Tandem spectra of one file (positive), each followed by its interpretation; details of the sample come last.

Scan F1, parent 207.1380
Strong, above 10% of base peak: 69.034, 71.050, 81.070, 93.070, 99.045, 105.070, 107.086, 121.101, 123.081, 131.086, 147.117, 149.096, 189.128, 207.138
Ion formula C13H19O2+; adduct and structure open. Elutes at 129 s.
Peak assignments: 207.138 = C13H19O2+ precursor | 189.128 = C13H17O+ (H2O lost) | 149.096 = C10H13O+ (C3H6O lost) | 147.117 = C11H15+ (C2H4O2 lost) | 131.086 = C10H11+ (C3H8O2 lost) | 123.081 = C8H11O+ (C5H8O lost) | 121.101 = C9H13+ (C4H6O2 lost) | 107.086 = C8H11+ | 105.070 = C8H9+ | 99.045 = C5H7O2+ | 93.070 = C7H9+ | 81.070 = C6H9+ | 71.050 = C4H7O+ | 69.034 = C4H5O+

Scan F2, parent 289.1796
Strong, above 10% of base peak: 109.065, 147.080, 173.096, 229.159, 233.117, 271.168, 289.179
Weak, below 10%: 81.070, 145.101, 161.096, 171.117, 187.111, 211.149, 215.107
Ion formula C18H25O3+; adduct and structure open. Elutes at 131 s.
Peak assignments: 289.179 = C18H25O3+ precursor | 233.117 = C14H17O3+ (C4H8 lost) | 229.159 = C16H21O+ (C2H4O2 lost) | 215.107 = C14H15O2+ (C4H10O lost) | 211.149 = C16H19+ (C2H6O3 lost) | 187.111 = C13H15O+ | 173.096 = C12H13O+ | 171.117 = C13H15+ | 161.096 = C11H13O+ | 147.080 = C10H11O+ | 145.101 = C11H13+ | 109.065 = C7H9O+ | 81.070 = C6H9+

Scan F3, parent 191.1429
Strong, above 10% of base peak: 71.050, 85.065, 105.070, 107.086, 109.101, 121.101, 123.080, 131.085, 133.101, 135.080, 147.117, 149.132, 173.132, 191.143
Ion formula C13H19O+; adduct and structure open. Elutes at 132 s.
Peak assignments: 191.143 = C13H19O+ precursor | 173.132 = C13H17+ (H2O lost) | 149.132 = C11H17+ (C2H2O lost) | 147.117 = C11H15+ (C2H4O lost) | 135.080 = C9H11O+ (C4H8 lost) | 133.101 = C10H13+ (C3H6O lost) | 131.085 = C10H11+ (C3H8O lost) | 123.080 = C8H11O+ (C5H8 lost) | 121.101 = C9H13+ (C4H6O lost) | 109.101 = C8H13+ (C5H6O lost) | 107.086 = C8H11+ (C5H8O lost) | 105.070 = C8H9+ (C5H10O lost) | 85.065 = C5H9O+ | 71.050 = C4H7O+

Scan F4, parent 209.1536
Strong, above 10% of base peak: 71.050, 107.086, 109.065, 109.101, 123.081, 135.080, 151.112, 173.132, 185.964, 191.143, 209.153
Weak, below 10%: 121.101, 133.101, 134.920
Ion formula C13H21O2+; adduct and structure open. Elutes at 132 s.
Peak assignments: 209.153 = C13H21O2+ precursor | 191.143 = C13H19O+ (H2O lost) | 173.132 = C13H17+ (2 H2O lost) | 151.112 = C10H15O+ (C3H6O lost) | 135.080 = C9H11O+ (C4H10O lost) | 133.101 = C10H13+ (C3H8O2 lost) | 123.081 = C8H11O+ (C5H10O lost) | 121.101 = C9H13+ (C4H8O2 lost) | 109.101 = C8H13+ | 109.065 = C7H9O+ | 107.086 = C8H11+ | 71.050 = C4H7O+

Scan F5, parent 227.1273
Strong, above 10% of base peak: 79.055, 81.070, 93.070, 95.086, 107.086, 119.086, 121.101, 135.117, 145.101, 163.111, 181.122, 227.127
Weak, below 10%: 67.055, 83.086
Ion C12H19O4+, likely [M+H]+ of C12H18O4; structure open. Elutes at 136 s.
Peak assignments: 227.127 = C12H19O4+ precursor | 181.122 = C11H17O2+ (CH2O2 lost) | 163.111 = C11H15O+ (CH2O2 + H2O lost) | 145.101 = C11H13+ (CH6O4 lost) | 135.117 = C10H15+ (C2H4O4 lost) | 121.101 = C9H13+ | 119.086 = C9H11+ | 107.086 = C8H11+ | 95.086 = C7H11+ | 93.070 = C7H9+ | 83.086 = C6H11+ | 81.070 = C6H9+ | 79.055 = C6H7+ | 67.055 = C5H7+

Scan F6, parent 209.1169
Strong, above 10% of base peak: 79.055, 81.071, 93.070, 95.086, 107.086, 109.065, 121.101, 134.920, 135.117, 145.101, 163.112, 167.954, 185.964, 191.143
Ion formula C12H17O3+; adduct and structure open. Elutes at 137 s.
Peak assignments: 163.112 = C11H15O+ (CH2O2 lost) | 145.101 = C11H13+ (CH2O2 + H2O lost) | 135.117 = C10H15+ (C2H2O3 lost) | 121.101 = C9H13+ (C3H4O3 lost) | 109.065 = C7H9O+ | 107.086 = C8H11+ | 95.086 = C7H11+ | 93.070 = C7H9+ | 81.071 = C6H9+ | 79.055 = C6H7+

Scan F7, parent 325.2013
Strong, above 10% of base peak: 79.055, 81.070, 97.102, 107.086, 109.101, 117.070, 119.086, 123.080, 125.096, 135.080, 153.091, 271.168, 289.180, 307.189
Ion formula C18H29O5+; adduct and structure open. Elutes at 139 s.
Peak assignments: 289.180 = C18H25O3+ (2 H2O lost) | 153.091 = C9H13O2+ | 135.080 = C9H11O+ | 125.096 = C8H13O+ | 123.080 = C8H11O+ | 119.086 = C9H11+ | 117.070 = C9H9+ | 109.101 = C8H13+ | 107.086 = C8H11+ | 97.102 = C7H13+ | 81.070 = C6H9+ | 79.055 = C6H7+

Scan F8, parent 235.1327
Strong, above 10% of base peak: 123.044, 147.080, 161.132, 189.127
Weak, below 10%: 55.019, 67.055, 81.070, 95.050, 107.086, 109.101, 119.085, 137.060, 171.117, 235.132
Ion formula C14H19O3+; adduct and structure open. Elutes at 144 s.
Peak assignments: 235.132 = C14H19O3+ precursor | 189.127 = C13H17O+ (CH2O2 lost) | 171.117 = C13H15+ (CH2O2 + H2O lost) | 161.132 = C12H17+ (C2H2O3 lost) | 147.080 = C10H11O+ (C4H8O2 lost) | 137.060 = C8H9O2+ (C6H10O lost) | 123.044 = C7H7O2+ | 119.085 = C9H11+ | 109.101 = C8H13+ | 107.086 = C8H11+ | 95.050 = C6H7O+ | 81.070 = C6H9+ | 67.055 = C5H7+ | 55.019 = C3H3O+

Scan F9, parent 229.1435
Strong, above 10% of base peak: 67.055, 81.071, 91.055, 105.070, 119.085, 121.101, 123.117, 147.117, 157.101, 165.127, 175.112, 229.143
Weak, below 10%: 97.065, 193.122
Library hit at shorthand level: FA 12:2;O2 | C12H20O4 | [M+H]+. (fatty acid). Elutes at 145 s.
Peak assignments: 229.143 = C12H21O4+ precursor | 193.122 = C12H17O2+ (2 H2O lost) | 175.112 = C12H15O+ (3 H2O lost) | 165.127 = C11H17O+ (CH2O2 + H2O lost) | 157.101 = C12H13+ (H8O4 lost) | 147.117 = C11H15+ (CH6O4 lost) | 123.117 = C9H15+ | 121.101 = C9H13+ | 119.085 = C9H11+ | 105.070 = C8H9+ | 97.065 = C6H9O+ | 91.055 = C7H7+ | 81.071 = C6H9+ | 67.055 = C5H7+

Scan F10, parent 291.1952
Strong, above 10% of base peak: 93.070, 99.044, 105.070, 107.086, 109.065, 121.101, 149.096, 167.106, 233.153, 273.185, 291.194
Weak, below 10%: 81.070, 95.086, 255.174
Ion formula C18H27O3+; adduct and structure open. Elutes at 147 s.
Peak assignments: 291.194 = C18H27O3+ precursor | 273.185 = C18H25O2+ (H2O lost) | 255.174 = C18H23O+ (2 H2O lost) | 233.153 = C15H21O2+ (C3H6O lost) | 167.106 = C10H15O2+ | 149.096 = C10H13O+ | 121.101 = C9H13+ | 109.065 = C7H9O+ | 107.086 = C8H11+ | 105.070 = C8H9+ | 99.044 = C5H7O2+ | 95.086 = C7H11+ | 93.070 = C7H9+ | 81.070 = C6H9+

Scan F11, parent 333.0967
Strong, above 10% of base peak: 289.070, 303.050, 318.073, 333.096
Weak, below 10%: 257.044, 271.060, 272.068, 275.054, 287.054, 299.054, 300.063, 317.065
Ion C17H17O7+, likely [M+H]+ of C17H16O7; structure open. Elutes at 152 s.
Peak assignments: 333.096 = C17H17O7+ precursor | 318.073 = C16H14O7+• | 317.065 = C16H13O7+ (CH4 lost) | 303.050 = C15H11O7+ (C2H6 lost) | 300.063 = C16H12O6+• | 289.070 = C15H13O6+ (C2H4O lost) | 275.054 = C14H11O6+ (C3H6O lost) | 272.068 = C15H12O5+• | 271.060 = C15H11O5+ (C2H6O2 lost) | 257.044 = C14H9O5+ (C3H8O2 lost)
Chance of each structure for C17H16O7 [M+H]+: COc1cc2c(=O)c3c(OC)c(OC)c(OC)cc3oc2cc1O 0.18 | something else 0.82

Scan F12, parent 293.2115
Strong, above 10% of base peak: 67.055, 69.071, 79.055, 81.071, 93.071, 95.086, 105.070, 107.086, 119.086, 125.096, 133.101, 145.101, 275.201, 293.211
Ion formula C18H29O3+; adduct and structure open. Elutes at 153 s.
Peak assignments: 293.211 = C18H29O3+ precursor | 275.201 = C18H27O2+ (H2O lost) | 145.101 = C11H13+ | 133.101 = C10H13+ | 125.096 = C8H13O+ | 119.086 = C9H11+ | 107.086 = C8H11+ | 105.070 = C8H9+ | 95.086 = C7H11+ | 93.071 = C7H9+ | 81.071 = C6H9+ | 79.055 = C6H7+ | 69.071 = C5H9+ | 67.055 = C5H7+

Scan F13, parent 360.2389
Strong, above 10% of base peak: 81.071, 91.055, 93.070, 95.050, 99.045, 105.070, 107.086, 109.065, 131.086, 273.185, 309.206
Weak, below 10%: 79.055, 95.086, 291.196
Ion C18H34NO6+, likely [M+NH4]+ of C18H30O6; structure open. Elutes at 155 s.
Peak assignments: 131.086 = C10H11+ | 109.065 = C7H9O+ | 107.086 = C8H11+ | 105.070 = C8H9+ | 99.045 = C5H7O2+ | 95.086 = C7H11+ | 95.050 = C6H7O+ | 93.070 = C7H9+ | 91.055 = C7H7+ | 81.071 = C6H9+ | 79.055 = C6H7+

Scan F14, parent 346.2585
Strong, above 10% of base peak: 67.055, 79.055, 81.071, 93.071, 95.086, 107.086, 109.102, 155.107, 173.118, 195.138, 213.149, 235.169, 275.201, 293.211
Ion C18H36NO5+, likely [M+NH4]+ of C18H32O5; structure open. Class: Fatty Acyls. Elutes at 156 s.
Peak assignments: 293.211 = C18H29O3+ (2 H2O + NH3 lost) | 275.201 = C18H27O2+ (H9NO3 lost) | 235.169 = C15H23O2+ | 213.149 = C12H21O3+ | 173.118 = C9H17O3+ | 155.107 = C9H15O2+ | 109.102 = C8H13+ | 107.086 = C8H11+ | 95.086 = C7H11+ | 93.071 = C7H9+ | 81.071 = C6H9+ | 79.055 = C6H7+ | 67.055 = C5H7+

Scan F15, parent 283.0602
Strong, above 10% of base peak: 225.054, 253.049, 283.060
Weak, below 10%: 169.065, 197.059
Ion C16H11O5+, likely [M+H]+ of C16H10O5; structure open. Elutes at 163 s.
Peak assignments: 283.060 = C16H11O5+ precursor | 253.049 = C15H9O4+ (CH2O lost) | 225.054 = C14H9O3+ (C2H2O2 lost) | 197.059 = C13H9O2+ (C3H2O3 lost) | 169.065 = C12H9O+
Chance of each structure for C16H10O5 [M+H]+: Pseudobaptigenin, O=c1c(-c2ccc3c(c2)OCO3)coc2cc(O)ccc12 0.21 | Dehydromaackiain, Oc1ccc2c(c1)OCc1c-2oc2cc3c(cc12)OCO3 0.06 | something else 0.73

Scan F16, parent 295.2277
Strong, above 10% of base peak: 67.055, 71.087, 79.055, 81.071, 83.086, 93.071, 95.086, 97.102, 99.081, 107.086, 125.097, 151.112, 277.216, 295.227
Ion formula C18H31O3+; adduct and structure open. Elutes at 167 s.
Peak assignments: 295.227 = C18H31O3+ precursor | 277.216 = C18H29O2+ (H2O lost) | 151.112 = C10H15O+ | 125.097 = C8H13O+ | 107.086 = C8H11+ | 99.081 = C6H11O+ | 97.102 = C7H13+ | 95.086 = C7H11+ | 93.071 = C7H9+ | 83.086 = C6H11+ | 81.071 = C6H9+ | 79.055 = C6H7+ | 71.087 = C5H11+ | 67.055 = C5H7+

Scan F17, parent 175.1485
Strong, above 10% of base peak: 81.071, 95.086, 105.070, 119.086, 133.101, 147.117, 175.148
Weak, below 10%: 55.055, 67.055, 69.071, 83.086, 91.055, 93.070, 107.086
Ion formula C13H19+; adduct and structure open. Elutes at 168 s.
Peak assignments: 175.148 = C13H19+ precursor | 147.117 = C11H15+ (C2H4 lost) | 133.101 = C10H13+ (C3H6 lost) | 119.086 = C9H11+ (C4H8 lost) | 107.086 = C8H11+ (C5H8 lost) | 105.070 = C8H9+ (C5H10 lost) | 95.086 = C7H11+ (C6H8 lost) | 93.070 = C7H9+ (C6H10 lost) | 91.055 = C7H7+ (C6H12 lost) | 83.086 = C6H11+ (C7H8 lost) | 81.071 = C6H9+ (C7H10 lost) | 69.071 = C5H9+ | 67.055 = C5H7+ | 55.055 = C4H7+
Chance of each structure for C13H20O [M+H-H2O]+: 2,5,5-trimethyl-1,3,6,7-tetrahydronaphthalen-2-ol, CC1(O)CC=C2C(=CCCC2(C)C)C1 0.12 | CC1=CC2=CC(O)CC(C)(C)C2CC1 (in silico) 0.03 | something else 0.85

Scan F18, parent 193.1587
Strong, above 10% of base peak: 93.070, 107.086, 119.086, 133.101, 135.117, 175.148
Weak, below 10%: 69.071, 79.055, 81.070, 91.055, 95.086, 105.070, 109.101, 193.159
Ion formula C13H21O+; adduct and structure open. Elutes at 170 s.
Peak assignments: 193.159 = C13H21O+ precursor | 175.148 = C13H19+ (H2O lost) | 135.117 = C10H15+ (C3H6O lost) | 133.101 = C10H13+ (C3H8O lost) | 119.086 = C9H11+ (C4H10O lost) | 109.101 = C8H13+ (C5H8O lost) | 107.086 = C8H11+ (C5H10O lost) | 105.070 = C8H9+ (C5H12O lost) | 95.086 = C7H11+ (C6H10O lost) | 93.070 = C7H9+ | 91.055 = C7H7+ | 81.070 = C6H9+ | 79.055 = C6H7+ | 69.071 = C5H9+

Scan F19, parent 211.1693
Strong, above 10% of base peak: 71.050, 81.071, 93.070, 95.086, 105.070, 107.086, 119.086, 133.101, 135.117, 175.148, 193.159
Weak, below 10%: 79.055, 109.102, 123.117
Ion C13H23O2+, likely [M+H]+ of C13H22O2; structure open. Elutes at 173 s.
Peak assignments: 193.159 = C13H21O+ (H2O lost) | 175.148 = C13H19+ (2 H2O lost) | 135.117 = C10H15+ (C3H8O2 lost) | 133.101 = C10H13+ (C3H10O2 lost) | 123.117 = C9H15+ (C4H8O2 lost) | 109.102 = C8H13+ | 107.086 = C8H11+ | 105.070 = C8H9+ | 95.086 = C7H11+ | 93.070 = C7H9+ | 81.071 = C6H9+ | 79.055 = C6H7+ | 71.050 = C4H7O+
Chance of each structure for C13H22O2 [M+H]+: CC(=O)CCC=C(C)CCC(=O)C(C)C (in silico) 0.09 | C=C1CCC(O)C(C)(C)C1CCC(C)=O 0.07 | 4-(4-hydroxy-2,6,6-trimethylcyclohexen-1-yl)butan-2-one, CC(=O)CCC1=C(C)CC(O)CC1(C)C 0.04 | something else 0.80

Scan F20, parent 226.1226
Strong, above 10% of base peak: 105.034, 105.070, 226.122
Ion formula C15H16NO+; adduct and structure open. Class: Benzene and substituted derivatives. Elutes at 175 s.
Peak assignments: 226.122 = C15H16NO+ precursor | 105.070 = C8H9+ | 105.034 = C7H5O+

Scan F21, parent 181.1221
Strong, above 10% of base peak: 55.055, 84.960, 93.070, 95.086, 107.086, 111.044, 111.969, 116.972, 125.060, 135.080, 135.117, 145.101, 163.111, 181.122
Ion formula C11H17O2+; adduct and structure open. Elutes at 179 s.
Peak assignments: 181.122 = C11H17O2+ precursor | 163.111 = C11H15O+ (H2O lost) | 145.101 = C11H13+ (2 H2O lost) | 135.117 = C10H15+ (CH2O2 lost) | 135.080 = C9H11O+ (C2H6O lost) | 125.060 = C7H9O2+ (C4H8 lost) | 111.044 = C6H7O2+ (C5H10 lost) | 107.086 = C8H11+ (C3H6O2 lost) | 95.086 = C7H11+ (C4H6O2 lost) | 93.070 = C7H9+ (C4H8O2 lost) | 55.055 = C4H7+

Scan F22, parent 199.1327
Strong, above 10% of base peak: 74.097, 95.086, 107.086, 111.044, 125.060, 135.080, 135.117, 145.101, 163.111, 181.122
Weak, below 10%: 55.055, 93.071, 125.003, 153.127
Ion formula C11H19O3+; adduct and structure open. Elutes at 179 s.
Peak assignments: 181.122 = C11H17O2+ (H2O lost) | 163.111 = C11H15O+ (2 H2O lost) | 153.127 = C10H17O+ (CH2O2 lost) | 145.101 = C11H13+ (3 H2O lost) | 135.117 = C10H15+ (CH2O2 + H2O lost) | 135.080 = C9H11O+ (C2H8O2 lost) | 125.060 = C7H9O2+ (C4H10O lost) | 111.044 = C6H7O2+ (C5H12O lost) | 107.086 = C8H11+ (C3H8O3 lost) | 95.086 = C7H11+ | 93.071 = C7H9+ | 55.055 = C4H7+

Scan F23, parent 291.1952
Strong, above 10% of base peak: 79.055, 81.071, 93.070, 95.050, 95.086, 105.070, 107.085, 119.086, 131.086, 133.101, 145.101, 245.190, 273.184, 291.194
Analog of 8-[3-oxo-2-[(E)-pent-2-enyl]cyclopenten-1-yl]octanoic acid (CCC=CCC1=C(CCCCCCCC(=O)O)CCC1=O); mass difference -2.0157, -H2. 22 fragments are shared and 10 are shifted. Ion C18H27O3+, neutral C18H26O3. Probably two fewer hydrogens (one more ring or double bond); the site is not known. The formula is firmer than the structure. Elutes at 180 s.
Peak assignments: 291.194 = C18H27O3+ precursor | 273.184 = C18H25O2+ (H2O lost) | 245.190 = C17H25O+ (CH2O2 lost) | 145.101 = C11H13+ | 133.101 = C10H13+ | 131.086 = C10H11+ | 119.086 = C9H11+ | 107.085 = C8H11+ | 105.070 = C8H9+ | 95.086 = C7H11+ | 95.050 = C6H7O+ | 93.070 = C7H9+ | 81.071 = C6H9+ | 79.055 = C6H7+

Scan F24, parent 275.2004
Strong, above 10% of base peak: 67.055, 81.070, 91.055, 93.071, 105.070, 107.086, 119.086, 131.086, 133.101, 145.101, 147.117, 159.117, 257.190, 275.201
Ion formula C18H27O2+; adduct and structure open. Class: Fatty Acyls. Elutes at 180 s.
Peak assignments: 275.201 = C18H27O2+ precursor | 257.190 = C18H25O+ (H2O lost) | 159.117 = C12H15+ | 147.117 = C11H15+ | 145.101 = C11H13+ | 133.101 = C10H13+ | 131.086 = C10H11+ | 119.086 = C9H11+ | 107.086 = C8H11+ | 105.070 = C8H9+ | 93.071 = C7H9+ | 91.055 = C7H7+ | 81.070 = C6H9+ | 67.055 = C5H7+

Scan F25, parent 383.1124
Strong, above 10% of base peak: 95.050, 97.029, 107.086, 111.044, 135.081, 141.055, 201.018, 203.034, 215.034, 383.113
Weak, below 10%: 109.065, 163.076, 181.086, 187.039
Ion C21H19O7+, likely [M+H]+ of C21H18O7; structure open. Class: Coumarins and derivatives. Elutes at 187 s.
Peak assignments: 383.113 = C21H19O7+ precursor | 215.034 = C12H7O4+ | 203.034 = C11H7O4+ | 187.039 = C11H7O3+ | 181.086 = C10H13O3+ | 163.076 = C10H11O2+ | 141.055 = C7H9O3+ | 135.081 = C9H11O+ | 111.044 = C6H7O2+ | 109.065 = C7H9O+ | 107.086 = C8H11+ | 97.029 = C5H5O2+ | 95.050 = C6H7O+

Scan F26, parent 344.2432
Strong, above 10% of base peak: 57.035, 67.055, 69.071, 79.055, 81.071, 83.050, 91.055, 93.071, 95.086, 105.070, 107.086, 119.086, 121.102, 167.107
Ion C18H34NO5+, likely [M+NH4]+ of C18H30O5; structure open. Elutes at 188 s.
Peak assignments: 167.107 = C10H15O2+ | 121.102 = C9H13+ | 119.086 = C9H11+ | 107.086 = C8H11+ | 105.070 = C8H9+ | 95.086 = C7H11+ | 93.071 = C7H9+ | 91.055 = C7H7+ | 83.050 = C5H7O+ | 81.071 = C6H9+ | 79.055 = C6H7+ | 69.071 = C5H9+ | 67.055 = C5H7+ | 57.035 = C3H5O+

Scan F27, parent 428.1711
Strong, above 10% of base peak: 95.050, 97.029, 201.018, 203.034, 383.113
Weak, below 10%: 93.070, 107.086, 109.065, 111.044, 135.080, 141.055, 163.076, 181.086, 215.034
Ion formula C23H26NO7+; adduct and structure open. Class: Coumarins and derivatives. Elutes at 188 s.
Peak assignments: 383.113 = C21H19O7+ (C2H7N lost) | 215.034 = C12H7O4+ | 203.034 = C11H7O4+ | 181.086 = C10H13O3+ | 163.076 = C10H11O2+ | 141.055 = C7H9O3+ | 135.080 = C9H11O+ | 111.044 = C6H7O2+ | 109.065 = C7H9O+ | 107.086 = C8H11+ | 97.029 = C5H5O2+ | 95.050 = C6H7O+ | 93.070 = C7H9+

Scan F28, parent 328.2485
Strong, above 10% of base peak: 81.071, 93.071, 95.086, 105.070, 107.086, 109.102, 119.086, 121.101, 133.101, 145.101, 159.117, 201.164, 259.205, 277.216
Ion C18H34NO4+, likely [M+NH4]+ of C18H30O4; structure open. Class: Prenol lipids. Elutes at 189 s.
Peak assignments: 201.164 = C15H21+ | 159.117 = C12H15+ | 145.101 = C11H13+ | 133.101 = C10H13+ | 121.101 = C9H13+ | 119.086 = C9H11+ | 109.102 = C8H13+ | 107.086 = C8H11+ | 105.070 = C8H9+ | 95.086 = C7H11+ | 93.071 = C7H9+ | 81.071 = C6H9+

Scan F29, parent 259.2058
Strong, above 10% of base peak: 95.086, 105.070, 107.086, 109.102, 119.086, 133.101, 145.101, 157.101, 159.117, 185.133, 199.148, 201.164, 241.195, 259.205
Ion formula C18H27O+; adduct and structure open. Co-elutes with F28, which gives this ion as a fragment: possibly formed in the source. Elutes at 190 s.
Peak assignments: 259.205 = C18H27O+ precursor | 241.195 = C18H25+ (H2O lost) | 201.164 = C15H21+ (C3H6O lost) | 199.148 = C15H19+ (C3H8O lost) | 185.133 = C14H17+ (C4H10O lost) | 159.117 = C12H15+ | 157.101 = C12H13+ | 145.101 = C11H13+ | 133.101 = C10H13+ | 119.086 = C9H11+ | 109.102 = C8H13+ | 107.086 = C8H11+ | 105.070 = C8H9+ | 95.086 = C7H11+

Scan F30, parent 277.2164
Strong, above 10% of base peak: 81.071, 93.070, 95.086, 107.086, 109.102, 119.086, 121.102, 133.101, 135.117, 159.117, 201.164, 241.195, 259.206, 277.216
Ion formula C18H29O2+; adduct and structure open. Elutes at 192 s.
Peak assignments: 277.216 = C18H29O2+ precursor | 259.206 = C18H27O+ (H2O lost) | 241.195 = C18H25+ (2 H2O lost) | 201.164 = C15H21+ (C3H8O2 lost) | 159.117 = C12H15+ | 135.117 = C10H15+ | 133.101 = C10H13+ | 121.102 = C9H13+ | 119.086 = C9H11+ | 109.102 = C8H13+ | 107.086 = C8H11+ | 95.086 = C7H11+ | 93.070 = C7H9+ | 81.071 = C6H9+

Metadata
Sample origin: Acalypha siamensis
Acquired on: Q Exactive
Extract: ethyl acetate (100%)
Method: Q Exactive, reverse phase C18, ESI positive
Material: leaves
Project: sdiv ecometabolomics toydataset
Repository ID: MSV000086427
